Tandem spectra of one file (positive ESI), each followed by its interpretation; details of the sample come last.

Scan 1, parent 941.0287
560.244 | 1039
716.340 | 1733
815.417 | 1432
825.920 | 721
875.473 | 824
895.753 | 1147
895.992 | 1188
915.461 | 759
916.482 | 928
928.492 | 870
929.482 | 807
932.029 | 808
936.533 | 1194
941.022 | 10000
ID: Unassigned. Eluted at 141 s.

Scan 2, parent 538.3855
104.106 | 394 (C5H14NO+)
184.072 | 1604 (C5H15NO4P+)
281.047 | 257
283.048 | 199
283.263 | 1147 (C18H35O2+)
355.316 | 170
417.033 | 142
497.283 | 93
505.103 | 180
520.376 | 778 (C27H55NO6P+ loss of H2O)
521.136 | 381
521.384 | 191
521.412 | 95
538.387 | 10000 (C27H57NO7P+ (precursor))
ID: lysophosphatidylcholine; LPC 19:0; C27H56NO7P; [M+H]+. Eluted at 172 s.

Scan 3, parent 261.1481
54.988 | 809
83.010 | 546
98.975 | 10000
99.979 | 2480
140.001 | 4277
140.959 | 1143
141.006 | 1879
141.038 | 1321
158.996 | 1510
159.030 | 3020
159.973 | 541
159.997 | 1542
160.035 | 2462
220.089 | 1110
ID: Unknown. Eluted at 209 s.

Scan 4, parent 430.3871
88.113 | 163 (C5H14N+)
98.098 | 122
102.127 | 66 (C6H16N+)
156.137 | 272
174.149 | 1014 (C9H20NO2+)
297.278 | 1426 (C19H37O2+)
395.353 | 202 (C25H47O3+ loss of H2O + NH3)
413.362 | 170 (C25H49O4+ loss of NH3)
430.389 | 10000 (C25H52NO4+ (precursor))
ID: Likely formula C25H51NO4 ([M+H]+, ion C25H52NO4+). Class: Fatty Acyls. (p = 0.96). Eluted at 246 s.
Candidates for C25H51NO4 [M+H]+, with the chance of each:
  CCCCCCCCCCCCCCCC(=O)OC(C)CN(CC(C)O)CC(C)O (in silico), p=17%
  none of these, p=83%

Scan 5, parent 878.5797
601.517 | 10000 (C39H69O4+)
861.546 | 1484 (C45H82O13P+ loss of NH3)
ID: Level 3: PI 36:3 | C45H81O13P | [M+NH4]+. Only the total of carbons and double bonds is known. Eluted at 329 s.

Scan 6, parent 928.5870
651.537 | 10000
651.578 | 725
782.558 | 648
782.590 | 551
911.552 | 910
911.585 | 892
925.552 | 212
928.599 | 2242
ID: phosphatidylinositol; PI 40:6; C49H83O13P; [M+NH4]+. Eluted at 352 s.

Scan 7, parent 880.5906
603.534 | 10000 (C39H71O4+)
793.470 | 252
822.599 | 803
863.562 | 1611 (C45H84O13P+ loss of NH3)
ID: PI 36:2, C45H83O13P, [M+NH4]+; phosphatidylinositol by its class-specific fragments. Eluted at 360 s.

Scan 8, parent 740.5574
184.073 | 1904 (C5H15NO4P+)
599.502 | 10000 (C39H67O4+)
ID: Composition C42H79NO7P+; not identified further. (p = 0.91). Eluted at 360 s.

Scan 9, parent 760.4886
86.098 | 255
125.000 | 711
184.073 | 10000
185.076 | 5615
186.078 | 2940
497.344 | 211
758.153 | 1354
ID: Composition C41H72NNaO8P+; not identified further. (p = 0.91). Eluted at 370 s.

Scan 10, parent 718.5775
184.073 | 2010 (C5H15NO4P+)
185.077 | 73
575.500 | 154 (C37H67O4+)
576.515 | 168
577.511 | 1257
603.535 | 1037 (C39H71O4+)
701.511 | 58
718.576 | 10000 (C40H81NO7P+ (precursor))
ID: [M+H]+ of PC O-32:1, C40H80NO7P (rule-based lipid annotation). Eluted at 386 s.

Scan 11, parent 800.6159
162.954 | 76
184.073 | 1161 (C5H15NO4P+)
659.533 | 57
740.487 | 518
741.484 | 701
742.586 | 119
757.518 | 97
784.580 | 89 (C44H83NO8P+ loss of CH4)
800.612 | 10000 (C45H87NO8P+ (precursor))
ID: Composition C45H87NO8P+; not identified further. Class: Glycerophospholipids. (p = 0.92). Eluted at 423 s.

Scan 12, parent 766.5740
184.074 | 455 (C5H15NO4P+)
280.299 | 140 (C19H38N+)
319.191 | 157 (C19H27O4+)
361.271 | 151
378.277 | 1030
389.306 | 2534 (C25H41O3+)
389.338 | 135
442.203 | 139
443.242 | 158
486.276 | 155
512.313 | 275 (C27H47NO6P+)
625.559 | 562
723.473 | 756
766.572 | 10000 (C44H81NO7P+ (precursor))
ID: Composition C44H81NO7P+; not identified further. Class: Glycerophospholipids. (p = 0.99). Eluted at 437 s.

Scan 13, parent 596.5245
277.185 | 658
299.261 | 2197 (C21H33N+•)
311.257 | 891 (C19H35O3+)
325.276 | 814
337.272 | 2930 (C21H37O3+)
339.297 | 676
463.415 | 472 (C30H55O3+)
519.474 | 2258 (C34H63O3+ loss of C2H7NO2)
547.469 | 1548 (C35H63O4+ loss of CH7NO)
547.487 | 499
561.487 | 10000 (C36H65O4+ loss of H2O + NH3)
579.499 | 1826 (C36H67O5+ loss of NH3)
579.539 | 634
596.522 | 7681 (C36H70NO5+ (precursor))
ID: Composition C36H70NO5+; not identified further. Class: Glycerolipids. (p = 0.99). Eluted at 439 s.

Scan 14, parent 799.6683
149.025 | 55
184.073 | 2347 (C5H15NO4P+)
391.284 | 179
392.287 | 114
754.588 | 54
781.656 | 95 (C46H90N2O5P+ loss of H2O)
799.669 | 10000 (C46H92N2O6P+ (precursor))
ID: Lipid: SM 41:2;O2 (C46H91N2O6P, [M+H]+). Eluted at 446 s.

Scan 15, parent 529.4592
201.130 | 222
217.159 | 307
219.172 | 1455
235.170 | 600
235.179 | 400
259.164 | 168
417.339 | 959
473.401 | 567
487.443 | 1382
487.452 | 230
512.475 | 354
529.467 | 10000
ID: Not annotated. Eluted at 446 s.

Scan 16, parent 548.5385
252.268 | 671 (C17H34N+)
264.269 | 6963 (C18H34N+)
282.278 | 1035 (C18H36NO+)
518.530 | 306 (C35H68NO+ loss of CH2O)
530.528 | 796 (C36H68NO+ loss of H2O)
548.541 | 10000 (C36H70NO2+ (precursor))
ID: Composition C36H70NO2+; not identified further. Class: Sphingolipids. (p = 1.00). Eluted at 447 s.

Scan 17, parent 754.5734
294.315 | 214 (C20H40N+)
307.300 | 209 (C21H39O+)
363.290 | 5156 (C23H39O3+)
364.263 | 111
391.322 | 293 (C25H43O3+)
392.293 | 2710
486.299 | 363 (C25H45NO6P+)
613.556 | 1726 (C41H73O3+)
736.568 | 272
754.576 | 10000 (C43H81NO7P+ (precursor))
ID: Composition C43H81NO7P+; not identified further. Class: Glycerophospholipids. (p = 1.00). Eluted at 447 s.

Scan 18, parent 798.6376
149.025 | 85
184.073 | 1111 (C5H15NO4P+)
391.284 | 429 (C24H39O4+)
392.291 | 80 (C20H43NO4P+)
407.311 | 94
657.582 | 1661 (C43H77O4+)
685.449 | 54
781.553 | 66
787.668 | 136
796.065 | 56
796.119 | 50
798.634 | 10000 (C46H89NO7P+ (precursor))
ID: Lipid: PC O-38:3 (C46H88NO7P, [M+H]+). Eluted at 460 s.

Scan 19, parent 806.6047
361.274 | 1210 (C23H37O3+)
387.288 | 143 (C25H39O3+)
392.290 | 444 (C20H43NO4P+)
414.271 | 79
415.284 | 83
415.320 | 922 (C27H43O3+)
420.324 | 129
446.339 | 1025 (C24H49NO4P+)
484.294 | 87
502.376 | 109
538.327 | 131 (C29H49NO6P+)
665.583 | 1006
750.546 | 104 (C43H77NO7P+ loss of C4H8)
806.603 | 10000 (C47H85NO7P+ (precursor))
ID: Likely formula C47H84NO7P ([M+H]+, ion C47H85NO7P+). Class: Glycerophospholipids. (p = 0.96). Eluted at 466 s.

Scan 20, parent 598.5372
299.256 | 504
313.270 | 1156
325.271 | 949
327.282 | 241
339.289 | 899 (C21H39O3+)
563.502 | 10000 (C36H67O4+ loss of H2O + NH3)
581.502 | 382
581.543 | 229
598.533 | 2830 (C36H72NO5+ (precursor))
ID: Likely formula C36H68O5 ([M+NH4]+, ion C36H72NO5+). Class: Glycerolipids. (p = 0.99). Eluted at 468 s.

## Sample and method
Organism: Homo sapiens
Study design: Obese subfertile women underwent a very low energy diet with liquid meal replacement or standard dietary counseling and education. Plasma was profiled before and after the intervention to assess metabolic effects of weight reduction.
Sample: material: plasma
Data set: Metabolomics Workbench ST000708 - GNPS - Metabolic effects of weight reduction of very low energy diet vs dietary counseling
